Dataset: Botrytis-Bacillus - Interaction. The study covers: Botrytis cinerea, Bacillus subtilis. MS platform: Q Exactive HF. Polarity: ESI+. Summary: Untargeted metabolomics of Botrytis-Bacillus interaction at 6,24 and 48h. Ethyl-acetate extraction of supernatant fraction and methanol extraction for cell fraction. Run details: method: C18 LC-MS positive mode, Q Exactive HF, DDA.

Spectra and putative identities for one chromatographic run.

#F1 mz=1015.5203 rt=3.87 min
* 84.0449,20.09% C4H6NO+
* 87.0558,41.04% C3H7N2O+
* 101.0712,21.22% C4H9N2O+
* 136.0757,100.00% C8H10NO+
* 156.1747,88.57% C10H22N+
* 157.0608,22.42% C6H9N2O3+
* 159.0913,17.43%
* 167.0814,35.89% C8H11N2O2+
* 181.1585,45.97%
* 184.0715,17.14% C7H10N3O3+
* 184.1085,16.98% C8H14N3O2+
* 202.0825,15.69% C7H12N3O4+
* 208.1079,22.22% C10H14N3O2+
* 209.0917,23.14% C10H13N2O3+
* 212.1028,64.99% C9H14N3O3+
* 225.1958,16.49% C13H25N2O+
* 233.0915,27.51%
* 243.2065,30.96% C13H27N2O2+
* 250.1182,19.34% C12H16N3O3+
* 261.0872,20.28% C13H13N2O4+
* 267.2064,24.13% C15H27N2O2+
* 278.1133,28.10% C13H16N3O4+
* 281.1246,19.67% C12H17N4O4+
* 285.2170,28.47% C15H29N2O3+
* 295.2015,20.40% C16H27N2O3+
* 299.1349,28.27%
* 323.1346,17.63%
* 381.2490,20.19%
* 392.1570,19.41%
* 399.2594,19.57%
* 437.2760,16.37%
* 479.2883,15.58%
* 593.3315,17.09%
* 610.3564,26.49%
* 998.4913,19.46%
* 1015.5209,29.15% precursor
Call: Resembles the [M+H]+ spectrum of Iturin A6 (CC(C)CCCCCCCCCCC1CC(=O)NC(CC(=N)O)C(=O)NC(Cc2ccc(O)cc2)C(=O)NC(CC(=N)O)C(=O)NC(CCC(=N)O)C(=O)N2CCCC2C(=O)NC(CC(=N)O)C(=O)NC(CO)C(=O)N1, m/z 1071.5833); the precursor differs by -C4H8. So [M+H]+ of C46H70N12O14. Likely change: C4H8 fewer (shorter chain). The formula is firmer than the structure.

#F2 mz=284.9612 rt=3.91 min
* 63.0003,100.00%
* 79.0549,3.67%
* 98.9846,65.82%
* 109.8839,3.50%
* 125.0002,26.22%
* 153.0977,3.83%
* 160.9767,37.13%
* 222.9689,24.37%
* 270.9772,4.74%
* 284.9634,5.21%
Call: [M+H]+, C6H12Cl3O4P, O=P(OCCCl)(OCCCl)OCCCl, Tris(2-chloroethyl) phosphate [level 2]

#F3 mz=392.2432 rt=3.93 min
* 60.0450,36.38% C2H6NO+
* 67.0547,7.73% C5H7+
* 69.0705,11.20% C5H9+
* 70.0658,7.94%
* 79.0547,8.63% C6H7+
* 81.0702,15.39% C6H9+
* 88.0395,13.54% C3H6NO2+
* 93.0702,31.54% C7H9+
* 95.0860,40.70% C7H11+
* 105.0703,19.35% C8H9+
* 106.0502,100.00% C3H8NO3+
* 107.0860,29.44% C8H11+
* 119.0858,36.52% C9H11+
* 121.1014,32.91% C9H13+
* 123.0807,7.32% C8H11O+
* 131.0859,19.49% C10H11+
* 133.1012,29.61% C10H13+
* 135.1162,12.40% C10H15+
* 143.0854,7.59% C11H11+
* 145.1012,36.40% C11H13+
* 147.0799,10.77% C10H11O+
* 147.1161,13.27% C11H15+
* 149.0963,20.03% C10H13O+
* 157.1006,13.51% C12H13+
* 159.1168,24.44% C12H15+
* 161.0954,10.68% C11H13O+
* 163.1115,14.73% C11H15O+
* 169.1009,8.44% C13H13+
* 171.1167,11.79% C13H15+
* 175.1115,9.25% C12H15O+
* 185.1319,15.33% C14H17+
* 191.1069,9.70%
* 227.1795,27.29%
* 251.1797,21.94%
* 269.1898,32.54% C19H25O+
* 374.2321,11.55%
Call: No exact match. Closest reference: FA 20:5 amide of serine ([M+H]+ 390.2639), shifted by +1.9793 (+O -CH2). That gives C22H33NO5 ([M+H]+). The formula is firmer than the structure.

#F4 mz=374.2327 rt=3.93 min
* 60.0450,36.06% C2H6NO+
* 81.0702,9.29% C6H9+
* 88.0397,15.17% C3H6NO2+
* 93.0700,18.47% C7H9+
* 95.0857,15.93% C7H11+
* 105.0699,12.10% C8H9+
* 106.0502,100.00% C3H8NO3+
* 107.0858,21.46% C8H11+
* 119.0850,23.55% C9H11+
* 121.1015,27.69% C9H13+
* 131.0851,8.16% C10H11+
* 133.1011,15.54% C10H13+
* 135.1166,10.11% C10H15+
* 143.0853,15.09% C11H11+
* 145.1010,26.46% C11H13+
* 147.0803,8.41% C10H11O+
* 147.1161,7.69%
* 157.1009,17.63% C12H13+
* 159.1168,41.21% C12H15+
* 171.1162,15.06% C13H15+
* 173.1312,6.49%
* 183.1159,6.82%
* 185.1324,23.65% C14H17+
* 187.1107,7.63%
* 195.1165,13.21% C15H15+
* 199.1476,6.35% C15H19+
* 209.1323,17.09% C16H17+
* 213.1276,9.91% C15H17O+
* 218.1427,46.61%
* 225.1632,13.98% C17H21+
* 227.1793,47.73% C17H23+
* 241.1934,10.71%
* 251.1790,39.92% C19H23+
* 269.1891,39.92%
* 303.3099,6.42%
* 374.2313,17.29% precursor
Call: Ion formula C22H32NO4+; adduct and structure open. Estimated probability 0.97.

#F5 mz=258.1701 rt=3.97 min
* 60.0451,51.22% C2H6NO+
* 67.0549,11.35% C5H7+
* 69.0705,13.93% C5H9+
* 79.0548,6.56% C6H7+
* 81.0703,3.10%
* 83.0861,4.20% C6H11+
* 88.0398,18.18% C3H6NO2+
* 93.0703,11.31% C7H9+
* 106.0502,100.00% C3H8NO3+
* 107.0858,8.36% C8H11+
* 135.1169,17.71% C10H15+
Call: Ion formula C13H24NO4+; adduct and structure open. Estimated probability 1.00.

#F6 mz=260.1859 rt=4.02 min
* 56.0502,17.71% C3H6N+
* 57.0706,3.13%
* 67.0548,7.67% C5H7+
* 74.0607,55.42% C3H8NO+
* 81.0704,30.64% C6H9+
* 102.0554,47.49% C4H8NO2+
* 120.0658,100.00% C4H10NO3+
* 123.1170,32.67% C9H15+
Call: Ion formula C13H26NO4+; adduct and structure open. Estimated probability 1.00.

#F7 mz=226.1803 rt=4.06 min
* 55.0550,28.59% C4H7+
* 57.0706,21.33% C4H9+
* 67.0548,21.26% C5H7+
* 69.0704,36.33% C5H9+
* 71.0862,16.81% C5H11+
* 72.0813,5.96% C4H10N+
* 79.0547,11.79% C6H7+
* 81.0704,60.21% C6H9+
* 83.0861,71.83% C6H11+
* 85.0656,5.73% C5H9O+
* 86.0603,11.20%
* 93.0704,25.10% C7H9+
* 95.0860,48.41% C7H11+
* 96.0812,5.79% C6H10N+
* 97.0652,19.48% C6H9O+
* 97.1016,37.50% C7H13+
* 100.0762,14.01% C5H10NO+
* 107.0858,33.74% C8H11+
* 109.1015,7.67% C8H13+
* 110.0967,10.88% C7H12N+
* 111.0807,17.96% C7H11O+
* 114.0917,14.49% C6H12NO+
* 121.1012,33.67% C9H13+
* 123.1168,6.34% C9H15+
* 124.1128,15.91% C8H14N+
* 125.0963,5.68% C8H13O+
* 131.0857,9.97%
* 135.1171,6.62% C10H15+ (loss of C3H9NO2)
* 138.1278,11.30% C9H16N+ (loss of C4H8O2)
* 163.1482,55.86% C12H19+ (loss of CH5NO2)
* 173.1324,15.54%
* 180.1746,100.00% C12H22N+ (loss of CH2O2)
* 181.1584,16.31% C12H21O+ (loss of CH3NO)
* 198.1851,16.11%
* 221.8052,8.79%
* 226.1803,98.88% precursor
Call: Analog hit: FA 13:1;O2 | [M+H-H2O]+ | delta -0.9840 | +HN -O. Ion formula C13H24NO2+. Reads as O replaced by NH (such as acid to amide). The scaffold is a hypothesis.

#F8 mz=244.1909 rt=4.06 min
* 54.0102,3.24%
* 55.0548,8.06% C4H7+
* 57.0705,3.92%
* 67.0548,7.60% C5H7+
* 69.0704,5.56% C5H9+
* 70.0659,4.31% C4H8N+
* 71.0864,3.19%
* 81.0703,15.97% C6H9+
* 82.0656,3.54%
* 83.0861,18.08% C6H11+
* 86.0606,3.64%
* 93.0700,10.39% C7H9+
* 95.0858,14.71% C7H11+
* 97.0655,4.11% C6H9O+
* 97.1016,14.53% C7H13+
* 100.0762,5.92% C5H10NO+
* 107.0858,12.01% C8H11+
* 109.1011,3.60%
* 111.0803,4.91% C7H11O+
* 114.0919,3.59%
* 121.0650,75.54% C8H9O+
* 121.1010,8.49% C9H13+
* 124.0758,8.56% C7H10NO+
* 125.0957,3.95%
* 138.1277,4.01% C9H16N+
* 163.1481,27.44% C12H19+ (loss of CH7NO3)
* 173.1311,5.41%
* 180.1749,37.16% C12H22N+ (loss of CH2O2 + H2O)
* 181.1578,6.72%
* 198.1851,12.11% C12H24NO+ (loss of CH2O2)
* 208.1708,3.85%
* 226.1803,100.00% C13H24NO2+ (loss of H2O)
* 227.1653,5.33% C13H23O3+ (loss of NH3)
Call: C13H26NO3+; most likely C13H25NO3 as [M+H]+. No structure assigned. Estimated probability 0.95.
Possible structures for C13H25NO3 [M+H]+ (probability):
13-amino-13-oxotridecanoic acid, NC(=O)CCCCCCCCCCCC(=O)O (in silico) 21%
something else 79%

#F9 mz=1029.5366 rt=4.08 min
* 87.0558,40.26% C3H7N2O+
* 101.0715,16.13% C4H9N2O+
* 136.0757,88.62% C8H10NO+
* 157.0609,21.02% C6H9N2O3+
* 167.0814,38.62% C8H11N2O2+
* 170.1904,100.00% C11H24N+
* 181.0972,20.23% C9H13N2O2+
* 184.0720,15.70% C7H10N3O3+
* 184.1080,17.49% C8H14N3O2+
* 195.1740,27.05%
* 208.1079,29.25% C10H14N3O2+
* 209.0921,25.49% C10H13N2O3+
* 212.1030,63.23% C9H14N3O3+
* 233.0916,25.39% C12H13N2O3+
* 239.2112,18.81%
* 250.1184,21.33% C12H16N3O3+
* 257.2226,36.16% C14H29N2O2+
* 261.0870,21.51% C13H13N2O4+
* 264.0964,19.02%
* 278.1128,29.27% C11H14N6O3+•
* 281.1250,23.82% C12H17N4O4+
* 281.2221,25.32% C16H29N2O2+
* 299.1352,27.37%
* 299.2335,28.69% C16H31N2O3+
* 309.2153,18.48% C13H25N8O+
* 323.1342,16.83% C13H23O9+
* 395.2660,21.45%
* 413.2776,23.33%
* 451.2907,15.82%
* 493.2996,16.42%
* 607.3456,23.89%
* 624.3713,29.54%
* 918.4963,16.16%
* 995.4852,17.41%
* 1012.5051,25.02%
* 1029.5383,35.99% precursor
Call: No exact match. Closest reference: Iturin A6, CC(C)CCCCCCCCCCC1CC(=O)NC(CC(=N)O)C(=O)NC(Cc2ccc(O)cc2)C(=O)NC(CC(=N)O)C(=O)NC(CCC(=N)O)C(=O)N2CCCC2C(=O)NC(CC(=N)O)C(=O)NC(CO)C(=O)N1 ([M+H]+ 1071.5833), shifted by -42.0470 (-C3H6). Likely C47H72N12O14, observed as [M+H]+. Reads as C3H6 fewer (shorter chain). The formula is firmer than the structure.

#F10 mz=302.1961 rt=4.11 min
* 57.0706,7.61% C4H9+
* 60.0451,3.35%
* 71.0498,9.28% C4H7O+
* 81.0705,5.41% C6H9+
* 95.0861,10.24% C7H11+
* 106.0502,6.20% C3H8NO3+
* 109.1014,4.90% C8H13+
* 127.1118,4.72% C8H15O+
* 161.1326,7.61% C12H17+
* 169.1588,100.00% C11H21O+
* 179.1430,3.04%
* 197.1537,27.25% C12H21O2+
* 217.9318,5.78%
Call: Ion formula C15H28NO5+; adduct and structure open. Estimated probability 1.00.

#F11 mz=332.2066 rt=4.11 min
* 55.0549,5.27% C4H7+
* 57.0706,4.09% C4H9+
* 69.0706,9.95% C5H9+
* 81.0705,5.63% C6H9+
* 83.0861,15.21% C6H11+
* 84.0450,51.07% C4H6NO+
* 93.0703,7.36% C7H9+
* 95.0862,3.31%
* 97.0650,6.22% C6H9O+
* 97.1015,3.70%
* 102.0553,46.24% C4H8NO2+
* 106.0506,3.64%
* 107.0858,6.20% C8H11+
* 121.1014,3.65%
* 123.1173,3.99%
* 130.0500,100.00% C5H8NO3+
* 148.0605,92.63% C5H10NO4+
* 149.1329,15.95% C11H17+
* 167.1430,3.20%
* 184.1700,3.16%
* 314.1965,4.78% C16H28NO5+ (loss of H2O)
Call: C16H30NO6+; most likely C16H29NO6 as [M+H]+. No structure assigned. Class: Carboxylic acids and derivatives. Estimated probability 0.97.
Possible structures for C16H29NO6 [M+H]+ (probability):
3-hydroxyundecanoyl glutamic acid, CCCCCCCCC(O)CC(=O)NC(CCC(=O)O)C(=O)O (in silico) 12%
something else 88%

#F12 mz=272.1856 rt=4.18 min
* 56.0502,18.14% C3H6N+
* 67.0548,9.33% C5H7+
* 69.0705,10.31% C5H9+
* 74.0606,62.45% C3H8NO+
* 79.0546,4.77% C6H7+
* 83.0859,3.51%
* 93.0703,10.77% C7H9+
* 102.0553,51.07% C4H8NO2+
* 107.0858,6.68% C8H11+
* 120.0657,100.00% C4H10NO3+
* 135.1169,13.62% C10H15+
Call: Ion formula C14H26NO4+; adduct and structure open. Class: Carboxylic acids and derivatives. Estimated probability 1.00.

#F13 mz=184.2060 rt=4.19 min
* 55.0549,34.28% C4H7+
* 57.0705,12.13% C4H9+
* 69.0704,45.46% C5H9+
* 70.0655,8.58% C4H8N+
* 83.0860,31.45% C6H11+
* 97.1014,15.54% C7H13+ (loss of C5H13N)
* 99.0000,3.60%
* 116.0710,7.18%
* 128.1436,8.86% C8H18N+ (loss of C4H8)
* 184.2058,100.00% precursor
Call: C12H26N+; most likely C12H25N as [M+H]+. No structure assigned. Estimated probability 0.83.

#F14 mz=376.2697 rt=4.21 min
* 55.0548,4.39% C4H7+
* 57.0704,6.29% C4H9+
* 60.0452,39.89% C2H6NO+
* 69.0705,9.72% C5H9+
* 70.0654,4.70% C4H8N+
* 79.0542,4.41% C6H7+
* 81.0701,12.52% C6H9+
* 88.0394,14.75% C3H6NO2+
* 90.0549,4.80% C3H8NO2+
* 95.0857,10.21% C7H11+
* 97.1012,4.53% C7H13+
* 105.0700,5.04% C8H9+
* 106.0502,100.00% C3H8NO3+
* 107.0854,6.38% C8H11+
* 109.1011,6.60% C8H13+
* 121.1016,4.75% C9H13+
* 133.1013,5.72% C10H13+
* 148.1261,4.53%
* 257.2333,4.26%
* 340.2479,6.83% C19H34NO4+ (loss of 2 H2O)
Call: C19H38NO6+; most likely C19H37NO6 as [M+H]+. No structure assigned. Estimated probability 0.95.
Possible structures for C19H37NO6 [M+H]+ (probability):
O=C(CCCCCCCC(O)CCCCCCCO)NC(CO)C(=O)O (in silico) 9%
O=C(CCCCCCCCC(O)CCCCCCO)NC(CO)C(=O)O (in silico) 8%
something else 83%

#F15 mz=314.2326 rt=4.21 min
* 55.0549,6.29% C4H7+
* 60.0450,46.68% C2H6NO+
* 67.0548,3.82%
* 69.0704,7.70% C5H9+
* 70.0658,3.67%
* 81.0704,5.23% C6H9+
* 83.0860,4.82% C6H11+
* 88.0398,16.80% C3H6NO2+
* 95.0858,4.77% C7H11+
* 97.1015,3.23%
* 106.0502,100.00% C3H8NO3+
* 109.1012,6.02% C8H13+
* 121.1013,5.37% C9H13+
* 218.1540,6.79% C14H20NO+ (loss of C3H12O3)
* 218.1803,12.04%
* 303.3283,4.56%
Call: Ion formula C17H32NO4+; adduct and structure open. Class: Carboxylic acids and derivatives. Estimated probability 0.99.

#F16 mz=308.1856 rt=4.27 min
* 57.0706,23.40% C4H9+ (*CCCC)
* 91.0548,3.04% C7H7+ benzyl/tropylium
* 119.0499,7.07% C8H7O+
* 123.0444,9.99% C7H7O2+
* 127.1116,3.81% C8H15O+ (*C(=O)CCCCCCC)
* 136.0759,100.00% C8H10NO+ tyrosine immonium
* 147.0435,6.48% C9H7O2+
* 165.0547,51.81% C9H9O3+ (*C(Cc1ccc(O)cc1)C(=O)O)
* 182.0814,45.56% C9H12NO3+ (*NC(Cc1ccc(O)cc1)C(=O)O)
Call: C17H25NO4, seen as [M+H]+. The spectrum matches Tyr-C8:0, CCCCCCCC(=O)NC(Cc1ccc(O)cc1)C(=O)O (MSI level 2).

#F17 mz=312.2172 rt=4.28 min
* 51.9933,4.98%
* 67.0549,13.16% C5H7+
* 69.0706,23.12% C5H9+
* 70.0659,13.06% C4H8N+
* 79.0547,15.48% C6H7+
* 81.0705,33.15% C6H9+
* 82.0656,15.73% C5H8N+
* 84.0814,6.54% C5H10N+
* 93.0702,29.37% C7H9+
* 95.0857,9.44% C7H11+
* 97.0653,8.58% C6H9O+
* 107.0859,22.92% C8H11+
* 112.1132,5.78% C7H14N+
* 114.0912,7.23% C6H12NO+
* 119.0861,7.43% C9H11+
* 121.0653,18.19% C8H9O+
* 121.1013,38.65% C9H13+
* 132.1023,14.67% C6H14NO2+
* 135.1170,43.87% C10H15+
* 145.1008,46.26% C11H13+
* 154.1589,13.10% C10H20N+
* 162.1286,8.84% C11H16N+
* 163.1117,100.00% C11H15O+
* 180.1383,66.50% C11H18NO+
* 198.1490,14.93% C11H20NO2+
* 223.2765,16.04%
* 276.1963,8.86% C17H26NO2+ (loss of 2 H2O)
* 294.2071,23.03% C17H28NO3+ (loss of H2O)
Call: Ion formula C17H30NO4+; adduct and structure open. Estimated probability 0.99.

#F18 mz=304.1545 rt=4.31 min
* 58.0658,4.92% C3H8N+
* 84.0448,6.59% C4H6NO+
* 91.0547,20.47% C7H7+
* 93.0700,5.64% C7H9+
* 94.0654,7.39% C6H8N+
* 95.0496,44.14% C6H7O+
* 95.0858,3.63%
* 108.0813,12.68% C7H10N+
* 109.0886,7.92%
* 119.0858,19.79% C9H11+
* 121.1010,4.21% C9H13+
* 123.0441,4.77% C7H7O2+
* 136.1122,47.61% C9H14N+
* 140.0705,11.58% C7H10NO2+
* 147.0801,4.73% C10H11O+
* 164.1069,20.79% C10H14NO+
* 182.1177,100.00% C10H16NO2+
* 212.2370,6.09%
* 221.1405,7.49%
* 258.1482,3.22%
Call: Ion formula C17H22NO4+; adduct and structure open. Estimated probability 1.00.
